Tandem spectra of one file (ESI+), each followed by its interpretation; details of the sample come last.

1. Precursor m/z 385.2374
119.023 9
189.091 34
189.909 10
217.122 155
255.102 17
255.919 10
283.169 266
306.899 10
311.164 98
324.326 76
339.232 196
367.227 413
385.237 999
Peaks explained: 367.227 C24H31O3+, 339.232 C23H31O2+, 283.169 C19H23O2+. Ion formula C24H33O4+; adduct and structure open. Observed at 1954 s.

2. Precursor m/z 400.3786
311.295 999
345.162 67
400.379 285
Ion formula C24H50NO3+; adduct and structure open. Observed at 1760 s.

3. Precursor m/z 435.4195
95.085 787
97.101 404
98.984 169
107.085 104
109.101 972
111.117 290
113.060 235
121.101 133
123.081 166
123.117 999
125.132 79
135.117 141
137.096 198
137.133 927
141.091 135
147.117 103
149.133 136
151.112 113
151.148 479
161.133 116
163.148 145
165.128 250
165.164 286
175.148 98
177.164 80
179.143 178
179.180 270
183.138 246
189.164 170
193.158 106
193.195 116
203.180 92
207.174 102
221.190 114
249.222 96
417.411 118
Main product ions: 137.133 C10H17+, 123.117 C9H15+, 109.101 C8H13+, 95.085 C7H11+. Ion formula C29H55O2+; adduct and structure open. Observed at 3137 s.

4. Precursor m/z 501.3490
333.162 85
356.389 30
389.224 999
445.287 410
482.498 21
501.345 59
Fragment formulas: 445.287 C27H42O3P+, 389.224 C23H34O3P+. Likely formula C31H49O3P ([M+H]+, ion C31H50O3P+). Observed at 2628 s.

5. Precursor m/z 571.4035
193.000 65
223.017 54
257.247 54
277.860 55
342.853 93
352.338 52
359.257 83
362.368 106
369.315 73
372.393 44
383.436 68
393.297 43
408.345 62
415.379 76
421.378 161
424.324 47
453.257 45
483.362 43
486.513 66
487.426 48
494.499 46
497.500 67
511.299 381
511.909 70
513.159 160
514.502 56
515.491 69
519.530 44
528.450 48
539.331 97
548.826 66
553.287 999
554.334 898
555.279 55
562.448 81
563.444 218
Not annotated. Observed at 2471 s.

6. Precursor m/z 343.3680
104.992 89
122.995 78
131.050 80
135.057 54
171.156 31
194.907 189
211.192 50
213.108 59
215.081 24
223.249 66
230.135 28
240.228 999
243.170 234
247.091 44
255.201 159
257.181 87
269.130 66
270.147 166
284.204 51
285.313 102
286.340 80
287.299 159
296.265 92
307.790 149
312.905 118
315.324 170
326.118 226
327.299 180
Not annotated. Observed at 2079 s.

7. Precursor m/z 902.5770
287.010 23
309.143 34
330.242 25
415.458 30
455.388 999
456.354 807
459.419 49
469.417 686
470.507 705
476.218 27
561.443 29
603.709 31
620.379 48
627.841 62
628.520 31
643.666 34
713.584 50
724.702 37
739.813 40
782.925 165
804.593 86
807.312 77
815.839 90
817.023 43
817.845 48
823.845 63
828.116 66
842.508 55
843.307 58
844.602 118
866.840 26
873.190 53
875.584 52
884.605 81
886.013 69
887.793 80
Lipid PI 38:5 (C47H81O13P, [M+NH4]+); chains and positions are not fixed. This ion alone may not settle the call. Observed at 2673 s.

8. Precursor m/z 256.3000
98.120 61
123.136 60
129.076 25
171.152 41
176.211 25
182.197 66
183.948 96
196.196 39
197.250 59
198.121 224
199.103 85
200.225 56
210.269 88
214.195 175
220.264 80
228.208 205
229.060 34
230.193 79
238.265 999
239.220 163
Ion formula C17H38N+; adduct and structure open. Observed at 1789 s.
Structure candidates, most likely first: Trimethyltetradecylammonium, CCCCCCCCCCCCCC[N+](C)(C)C as [M]+, p=13% | N-Methyldioctylamine, CCCCCCCCN(C)CCCCCCCC as [M+H]+, p=4% | not listed, p=83%

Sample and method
Organism or sample type: Homo sapiens
Mass spectrometer: LTQ Orbitrap Velos
Method: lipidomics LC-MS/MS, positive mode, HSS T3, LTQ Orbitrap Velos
Time: 0 h
Material: primary lung fibroblasts
Treatment: mock infection (no virus)
Study: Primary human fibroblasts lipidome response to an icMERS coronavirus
